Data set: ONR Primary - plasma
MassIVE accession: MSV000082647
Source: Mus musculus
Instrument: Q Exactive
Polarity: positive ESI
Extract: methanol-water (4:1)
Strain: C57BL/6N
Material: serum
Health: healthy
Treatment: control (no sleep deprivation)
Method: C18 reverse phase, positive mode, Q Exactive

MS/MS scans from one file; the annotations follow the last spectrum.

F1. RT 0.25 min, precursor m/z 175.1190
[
60.0561 = 6812
70.0655 = 10000 [C4H8N+]
72.0811 = 572 [C4H10N+]
86.9931 = 350
112.0757 = 386
112.0870 = 918 [C5H10N3+ (CH5NO2 lost)]
115.0866 = 311 [C5H11N2O+ (CH4N2O lost)]
116.0706 = 6362 [C5H10NO2+ (piece *CCCC(N)C(=O)O)]
130.0976 = 2388 [C5H12N3O+ (CH3NO lost)]
132.0210 = 837
134.0189 = 1523
157.1086 = 429 [C6H13N4O+ (H2O lost)]
158.0926 = 1992 [C6H12N3O2+ (NH3 lost)]
175.1191 = 6538 [C6H15N4O2+ precursor]
]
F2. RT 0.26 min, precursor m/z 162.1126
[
60.0813 = 2336 [C3H10N+]
85.0286 = 696 [C4H5O2+ (C3H11NO lost)]
102.0914 = 815 [C5H12NO+ (C2H4O2 lost)]
103.0390 = 3154 [C4H7O3+ (C3H9N lost)]
162.1126 = 10000 [C7H16NO3+ precursor]
]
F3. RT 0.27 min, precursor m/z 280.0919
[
86.0965 = 1437 [C5H12N+]
104.1070 = 7300 [C5H14NO+ choline]
221.0187 = 10000 [C5H11NaO6P+ (piece *CCOP(=O)([O-])OCC(O)CO)]
280.0918 = 3516 [C8H20NNaO6P+ precursor]
]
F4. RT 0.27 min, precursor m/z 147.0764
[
84.0445 = 10000 [C4H6NO+ (CH5NO2 lost)]
84.0809 = 6064
101.0710 = 527 [C4H9N2O+ (CH2O2 lost)]
102.0550 = 770 [C4H8NO2+ (CH3NO lost)]
130.0499 = 6772 [C5H8NO3+ (NH3 lost)]
130.0863 = 1967
]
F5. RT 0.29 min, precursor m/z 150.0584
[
56.0500 = 9160 [C3H6N+ (C2H6O2S lost)]
61.0111 = 3521 [C2H5S+ (C3H7NO2 lost)]
62.9822 = 2776
74.0240 = 479 [C2H4NO2+ (C3H8S lost)]
74.0603 = 901 [C3H8NO+ (C2H4OS lost)]
84.0445 = 472 [C4H6NO+ (CH6OS lost)]
85.0286 = 331 [C4H5O2+ (CH7NS lost)]
85.0479 = 331
87.0264 = 1188 [C4H7S+ (CH5NO2 lost)]
90.9033 = 823
100.0244 = 357
102.0550 = 2910 [C4H8NO2+ (CH4S lost)]
104.0529 = 10000 [C4H10NS+ (CH2O2 lost)]
120.0032 = 3210
128.0191 = 731
131.9298 = 397
132.1019 = 345
133.0318 = 6567 [C5H9O2S+ (NH3 lost)]
150.0576 = 964 [C5H12NO2S+ precursor]
]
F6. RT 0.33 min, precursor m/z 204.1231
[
60.0812 = 1666 [C3H10N+]
85.0285 = 10000 [C4H5O2+]
144.1020 = 332
145.0495 = 1425 [C6H9O4+ (C3H9N lost)]
204.1228 = 3152 [C9H18NO4+ precursor]
]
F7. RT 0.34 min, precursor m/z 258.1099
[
86.0965 = 648 [C5H12N+]
104.1070 = 10000 [C5H14NO+]
124.9999 = 1037 [C2H6O4P+]
140.0681 = 1339
154.9691 = 355
184.0734 = 677 [C5H15NO4P+ (C3H6O2 lost)]
217.0684 = 906
258.1106 = 1350 [C8H21NO6P+ precursor]
]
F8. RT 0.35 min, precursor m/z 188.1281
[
56.9653 = 657
58.0656 = 323 [C3H8N+]
70.0655 = 603 [C4H8N+]
84.0809 = 678 [C5H10N+]
84.9599 = 567
86.0601 = 717 [C4H8NO+]
88.0215 = 313
96.0807 = 518 [C6H10N+ (C3H8O3 lost)]
100.0758 = 792 [C5H10NO+ (C4H8O2 lost)]
100.9909 = 572
114.0550 = 718 [C5H8NO2+ (C4H10O lost)]
114.0914 = 7510 [C6H12NO+ (C3H6O2 lost)]
119.0492 = 293
124.1121 = 763 [C8H14N+ (CH2O2 + H2O lost)]
126.0913 = 630 [C7H12NO+ (C2H6O2 lost)]
128.0708 = 342 [C6H10NO2+ (C3H8O lost)]
128.9861 = 370
130.0501 = 723 [C5H8NO3+ (C4H10 lost)]
130.0864 = 336 [C6H12NO2+ (C3H6O lost)]
132.0655 = 718 [C5H10NO3+ (C4H8 lost)]
142.0497 = 431
142.0863 = 630 [C7H12NO2+ (C2H6O lost)]
142.1227 = 5337 [C8H16NO+ (CH2O2 lost)]
146.9967 = 291
147.0440 = 313
170.1177 = 1580 [C9H16NO2+ (H2O lost)]
171.0636 = 368
188.1282 = 10000 [C9H18NO3+ precursor]
]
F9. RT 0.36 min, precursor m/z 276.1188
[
60.0813 = 448 [C3H10N+]
84.0446 = 3672 [C4H6NO+]
84.0809 = 652 [C5H10N+]
85.0285 = 1990 [C4H5O2+]
101.0710 = 964 [C4H9N2O+]
102.0551 = 467 [C4H8NO2+]
115.0390 = 406 [C5H7O3+]
130.0500 = 10000 [C5H8NO3+]
130.0864 = 560 [C6H12NO2+]
144.1019 = 347
147.0765 = 5298 [C5H11N2O3+]
168.0654 = 396
174.9915 = 336
217.0703 = 596 [C9H13O6+ (CH5N3 lost)]
230.1393 = 346
]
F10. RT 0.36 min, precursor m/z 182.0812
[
91.0543 = 788 [C7H7+ (C2H5NO3 lost)]
119.0492 = 2367 [C8H7O+ (CH5NO2 lost)]
123.0441 = 3997 [C7H7O2+ (C2H5NO lost)]
136.0757 = 10000 [C8H10NO+ (CH2O2 lost)]
137.0792 = 396
147.0440 = 2002 [C9H7O2+ (H2O + NH3 lost)]
165.0547 = 3792 [C9H9O3+ (NH3 lost)]
182.0811 = 324 [C9H12NO3+ precursor]
]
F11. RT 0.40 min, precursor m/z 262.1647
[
59.0496 = 389
60.0813 = 959 [C3H10N+]
85.0286 = 10000 [C4H5O2+]
86.0966 = 1016 [C5H12N+]
144.1023 = 310
145.0496 = 2273 [C6H9O4+]
185.0810 = 443 [C9H13O4+ (C3H11NO lost)]
221.9986 = 501
262.1649 = 6362 [C12H24NO5+ precursor]
]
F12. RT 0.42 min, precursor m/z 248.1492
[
56.9654 = 1146
72.0811 = 8706 [C4H10N+]
73.0844 = 887
84.0445 = 4626 [C4H6NO+]
84.0807 = 887 [C5H10N+]
84.9599 = 6479
85.0285 = 10000 [C4H5O2+]
88.0394 = 1421 [C3H6NO2+]
102.0547 = 1051 [C4H8NO2+]
102.9704 = 1243
103.0390 = 942 [C4H7O3+]
118.0863 = 4417 [C5H12NO2+]
120.0653 = 1008 [C4H10NO3+]
123.0803 = 1023 [C8H11O+]
126.0218 = 2673
127.0733 = 1006
131.0000 = 1154
134.0454 = 917 [C4H8NO4+]
144.1001 = 898
161.0119 = 1714
184.0963 = 2964 [C9H14NO3+ (C2H8O2 lost)]
189.0430 = 9673
189.0761 = 1078 [C8H13O5+ (C3H9N lost)]
207.0545 = 7100
224.9268 = 2874
230.0697 = 3291
230.1013 = 1016
248.1491 = 6025 [C11H22NO5+ precursor]
]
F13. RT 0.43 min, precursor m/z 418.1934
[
72.0811 = 10000 [C4H10N+]
84.0445 = 1359 [C4H6NO+]
87.0554 = 757 [C3H7N2O+]
102.0551 = 890 [C4H8NO2+]
115.0504 = 1385 [C4H7N2O2+]
118.0863 = 7173 [C5H12NO2+]
129.1022 = 3953 [C6H13N2O+]
133.0612 = 1016 [C4H9N2O3+]
141.0659 = 830 [C6H9N2O2+]
157.0971 = 515 [C7H13N2O2+]
169.0609 = 6069 [C7H9N2O3+]
175.1078 = 5005 [C7H15N2O3+]
181.0610 = 1594 [C8H9N2O3+]
186.1240 = 460 [C8H16N3O2+]
187.0716 = 525 [C7H11N2O4+]
198.0874 = 4084 [C8H12N3O3+]
210.0874 = 509 [C9H12N3O3+]
226.0824 = 937 [C9H12N3O4+]
232.1295 = 2019 [C9H18N3O4+]
238.0823 = 2479 [C10H12N3O4+]
241.0219 = 727
244.0925 = 466 [C9H14N3O5+]
255.1085 = 2561
283.1035 = 2825 [C11H15N4O5+]
301.1139 = 562 [C11H17N4O6+]
354.1771 = 2380 [C15H24N5O5+ (CH2O2 + H2O lost)]
382.1738 = 613 [C16H24N5O6+ (2 H2O lost)]
400.1839 = 478 [C16H26N5O7+ (H2O lost)]
]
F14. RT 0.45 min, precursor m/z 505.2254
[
60.0449 = 3542 [C2H6NO+]
72.0811 = 4673 [C4H10N+]
87.0555 = 1378 [C3H7N2O+]
102.0551 = 1383 [C4H8NO2+]
115.0502 = 2067 [C4H7N2O2+]
118.0863 = 5054 [C5H12NO2+]
126.0551 = 2025 [C6H8NO2+]
127.0503 = 1685 [C5H7N2O2+]
129.1023 = 4607 [C6H13N2O+]
154.0500 = 2418 [C7H8NO3+]
169.0610 = 651 [C7H9N2O3+]
171.0761 = 2368 [C7H11N2O3+]
172.0719 = 2603 [C6H10N3O3+]
175.1078 = 10000 [C7H15N2O3+]
189.0869 = 6040 [C7H13N2O4+]
217.0820 = 5732 [C8H13N2O5+]
232.1298 = 1203 [C9H18N3O4+]
238.0825 = 958 [C10H12N3O4+]
243.1466 = 1248
256.0921 = 982 [C10H14N3O5+]
271.1403 = 2776 [C11H19N4O4+]
274.1030 = 1981 [C10H16N3O6+]
289.1503 = 4521 [C11H21N4O5+]
313.1150 = 765 [C12H17N4O6+]
331.1238 = 1268 [C12H19N4O7+]
370.1353 = 1248 [C14H20N5O7+]
388.1466 = 648 [C14H22N5O8+]
505.2240 = 829 [C19H33N6O10+ precursor]
]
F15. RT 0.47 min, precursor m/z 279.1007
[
56.0500 = 2155 [C3H6N+]
61.0109 = 649 [C2H5S+]
84.0446 = 5117 [C4H6NO+]
84.9598 = 369
102.0549 = 1067 [C4H8NO2+ (piece *CCC(N)C(=O)O)]
104.0529 = 8643 [C4H10NS+]
130.0499 = 2189 [C5H8NO3+ (piece *C(=O)CCC(N)C(=O)O)]
133.0318 = 8047 [C5H9O2S+ (piece *C(CCSC)C(=O)O)]
150.0585 = 10000 [C5H12NO2S+ (piece *NC(CCSC)C(=O)O)]
168.0658 = 724 [C8H10NO3+]
216.0694 = 1084 [C9H14NO3S+ (CH5NO2 lost)]
262.0738 = 721 [C10H16NO5S+ (NH3 lost)]
279.1014 = 1346 [C10H19N2O5S+ precursor]
]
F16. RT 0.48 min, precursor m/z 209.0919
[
74.0239 = 1595 [C2H4NO2+]
84.9598 = 3047
94.0652 = 10000 [C6H8N+]
99.0079 = 1056 [C4H3O3+]
102.9705 = 446
110.0603 = 491
118.0650 = 1648 [C8H8N+ (C2H5NO3 lost)]
120.0444 = 2415 [C7H6NO+ (C3H7NO2 lost)]
120.0808 = 2391
121.0843 = 4348
132.0446 = 582 [C8H6NO+ (C2H7NO2 lost)]
136.0757 = 4563 [C8H10NO+ (C2H3NO2 lost)]
143.9968 = 696
144.9590 = 422
146.0601 = 6484 [C9H8NO+ (CH5NO2 lost)]
149.0600 = 575
150.0547 = 2852 [C8H8NO2+ (C2H5NO lost)]
163.0870 = 1033 [C9H11N2O+ (CH2O2 lost)]
164.0708 = 1292 [C9H10NO2+ (CH3NO lost)]
166.0864 = 500
167.0902 = 969
167.9743 = 466
174.0551 = 3831 [C10H8NO2+ (H2O + NH3 lost)]
192.0654 = 4382 [C10H10NO3+ (NH3 lost)]
192.1026 = 552
209.0929 = 555 [C10H13N2O3+ precursor]
]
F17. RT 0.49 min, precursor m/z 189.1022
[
56.9653 = 284
79.0544 = 198 [C6H7+]
84.9598 = 1068
102.9703 = 317
103.0543 = 1108 [C8H7+ (C3H6N2O lost)]
107.0492 = 920 [C7H7O+ (C4H6N2 lost)]
131.0491 = 950 [C9H7O+ (C2H6N2 lost)]
144.0809 = 465 [C10H10N+ (CH3NO lost)]
145.0650 = 177
147.0677 = 316
149.0599 = 258
160.0760 = 710 [C10H10NO+ (CH3N lost)]
161.0490 = 205
162.0914 = 4929 [C10H12NO+ (HCN lost)]
163.0948 = 238
172.0757 = 1589 [C11H10NO+ (NH3 lost)]
174.0787 = 301
189.1023 = 10000 [C11H13N2O+ precursor]
]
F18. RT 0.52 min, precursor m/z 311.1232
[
84.0445 = 3472 [C4H6NO+]
119.0493 = 1107 [C8H7O+]
123.0441 = 2264 [C7H7O2+]
130.0500 = 1649 [C5H8NO3+ (piece *C(=O)CCC(N)C(=O)O)]
136.0758 = 9912 [C8H10NO+ tyrosine immonium]
137.0793 = 384
147.0441 = 1580 [C9H7O2+]
165.0548 = 10000 [C9H9O3+ (piece *C(Cc1ccc(O)cc1)C(=O)O)]
166.0579 = 425
180.0881 = 414
182.0813 = 7646 [C9H12NO3+ (piece *NC(Cc1ccc(O)cc1)C(=O)O)]
183.0849 = 434
202.0864 = 1666 [C12H12NO2+]
213.1239 = 337
248.0920 = 864 [C13H14NO4+ (CH5NO2 lost)]
294.0970 = 812 [C14H16NO6+ (NH3 lost)]
311.1238 = 729 [C14H19N2O6+ precursor]
]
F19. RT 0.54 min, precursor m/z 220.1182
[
69.0702 = 372 [C5H9+]
72.0447 = 1026 [C3H6NO+]
85.0649 = 836 [C5H9O+]
90.0550 = 10000 [C3H8NO2+]
95.0492 = 405 [C6H7O+]
98.0237 = 1007 [C4H4NO2+]
103.0754 = 823 [C5H11O2+ (piece *C(O)C(C)(C)CO)]
116.0342 = 1564 [C4H6NO3+ (piece *C(=O)NCCC(=O)O)]
124.0757 = 1249 [C7H10NO+ (C2H8O4 lost)]
142.0863 = 724 [C7H12NO2+ (C2H6O3 lost)]
184.0968 = 2198 [C9H14NO3+ (2 H2O lost)]
202.1073 = 2964 [C9H16NO4+ (H2O lost)]
220.1179 = 2460 [C9H18NO5+ precursor]
]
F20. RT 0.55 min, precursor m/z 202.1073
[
57.0704 = 505 [C4H9+]
69.0704 = 498 [C5H9+]
72.0447 = 1354 [C3H6NO+]
72.9375 = 511
73.0287 = 1000 [C3H5O2+]
85.0648 = 451 [C5H9O+]
86.0965 = 1042 [C5H12N+]
88.0396 = 2395 [C3H6NO2+]
95.0492 = 1099 [C6H7O+]
98.0240 = 1982 [C4H4NO2+]
100.0393 = 1285 [C4H6NO2+]
113.0600 = 430 [C6H9O2+ (C3H7NO2 lost)]
113.9640 = 478
116.0346 = 2000 [C4H6NO3+ (C5H10O lost)]
116.9745 = 433
122.0600 = 2042 [C7H8NO+ (C2H8O3 lost)]
124.0758 = 3250 [C7H10NO+ (C2H6O3 lost)]
132.9690 = 2593
142.0863 = 3323 [C7H12NO2+ (C2H4O2 lost)]
144.1019 = 607 [C7H14NO2+ (C2H2O2 lost)]
154.9597 = 566
156.9753 = 2534
160.0969 = 1122 [C7H14NO3+ (C2H2O lost)]
160.9640 = 621
178.9571 = 1495
178.9738 = 1050
184.0971 = 3828 [C9H14NO3+ (H2O lost)]
202.1073 = 10000 [C9H16NO4+ precursor]
]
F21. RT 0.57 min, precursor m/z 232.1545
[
60.0813 = 923 [C3H10N+]
85.0286 = 10000 [C4H5O2+]
173.0809 = 1678 [C8H13O4+ (C3H9N lost)]
232.1544 = 3083 [C11H22NO4+ precursor]
]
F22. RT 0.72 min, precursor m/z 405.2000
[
60.0450 = 585 [C2H6NO+]
86.0965 = 2397 [C5H12N+]
87.0555 = 704 [C3H7N2O+]
90.0550 = 410 [C3H8NO2+]
90.0689 = 393
96.1302 = 332
128.1066 = 339
144.0311 = 307
173.1284 = 10000 [C8H17N2O2+]
201.1233 = 2002 [C9H17N2O3+]
204.8804 = 359
205.0816 = 2471 [C7H13N2O5+]
316.1494 = 607 [C13H22N3O6+ (C3H7NO2 lost)]
]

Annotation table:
F1 (175.1190): Arginine, C6H14N4O2, [M+H]+, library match (level 2). SMILES N=C(N)NCCCC(N)C(=O)O. Belongs to Organic acids and derivatives > Carboxylic acids and derivatives.
F2 (162.1126): Composition C7H16NO3+; not identified further.
F3 (280.0919): Best structure, with high confidence: Glycero-3-phosphocholine, C[N+](C)(C)CCOP(=O)([O-])OCC(O)CO (C8H20NO6P, [M+Na]+). Likely class: Glycerophospholipids.
Possible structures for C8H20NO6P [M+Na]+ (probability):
Glycero-3-phosphocholine, C[N+](C)(C)CCOP(=O)([O-])OCC(O)CO: 98%
other: 2%
F4 (147.0764): [M+H]+, C5H10N2O3, NC(=O)CCC(N)C(=O)O, Glutamine [level 2]
F5 (150.0584): Level 2: Methionine | C5H11NO2S | [M+H]+ | C(=O)(O)C(N)CCSC. Compound class: Organic acids and derivatives / Carboxylic acids and derivatives.
F6 (204.1231): Composition C9H18NO4+; not identified further. Likely class: Carboxylic acids and derivatives.
F7 (258.1099): Putatively Glycero-3-phosphocholine (C8H21NO6P, [M]+): C[N+](C)(C)CCOP(=O)(O)OCC(O)CO. Class: Glycerophospholipids.
F8 (188.1281): Likely formula C9H17NO3 ([M+H]+, ion C9H18NO3+).
F9 (276.1188): Composition C10H18N3O6+; not identified further.
F10 (182.0812): Putatively Tyrosine (C9H11NO3, [M+H]+): NC(Cc1ccc(O)cc1)C(=O)O
F11 (262.1647): CAR 5:0;O, C12H23NO5, [M+H]+; acylcarnitine by its class-specific fragments. Only the carbons, unsaturation and extra oxygens of the chain are known.
F12 (248.1492): Level 3: CAR 4:0;O | C11H21NO5 | [M+H]+.
F13 (418.1934): Likely formula C16H27N5O8 ([M+H]+, ion C16H28N5O8+). Likely class: Polypeptides.
Possible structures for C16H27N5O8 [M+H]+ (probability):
CC(C)C(NC(=O)CNC(=O)CNC(=O)CNC(=O)C(N)CCC(=O)O)C(=O)O (in silico): 21%
other: 79%
F14 (505.2254): Likely formula C19H32N6O10 ([M+H]+, ion C19H33N6O10+). Likely class: Polypeptides.
Possible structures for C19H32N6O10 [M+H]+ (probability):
CC(C)C(NC(=O)CNC(=O)CNC(=O)CNC(=O)C(CCC(=O)O)NC(=O)C(N)CO)C(=O)O (in silico): 19%
other: 81%
F15 (279.1007): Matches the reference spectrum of gamma-Glutamylmethionine. Formula C10H18N2O5S, ion [M+H]+, structure C(CC(NC(=O)CCC(N)C(=O)O)C(=O)O)SC.
F16 (209.0919): [M+H]+ of C10H12N2O3. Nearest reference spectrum Kynurenine, Nc1ccccc1C(=O)CC(N)C(=O)O; the fit is partial, so an isomer is as likely. Compound class: Organooxygen compounds.
F17 (189.1022): Composition C11H13N2O+; not identified further.
F18 (311.1232): Putatively Glutamyltyrosine (C14H18N2O6, [M+H]+): NC(CCC(=O)NC(Cc1ccc(O)cc1)C(=O)O)C(=O)O. Belongs to Carboxylic acids and derivatives.
F19 (220.1182): Putatively pantothenic acid (C9H17NO5, [M+H]+): C(O)C(C)(C)C(O)C(=O)NCCC(=O)O Stereochemistry is not determined. (Organic oxygen compounds / Organooxygen compounds)
F20 (202.1073): Composition C9H16NO4+; not identified further.
F21 (232.1545): CAR 4:0, C11H22NO4, [M]+ (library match). The spectrum gives chain length, not branching or attachment site. Belongs to acylcarnitine.
F22 (405.2000): Likely formula C16H28N4O8 ([M+H]+, ion C16H29N4O8+). Likely class: Polypeptides.
Possible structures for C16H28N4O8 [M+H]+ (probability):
CC(C)CC(NC(=O)C(N)CO)C(=O)NC(CC(=O)O)C(=O)NC(C)C(=O)O (in silico): 17%
other: 83%
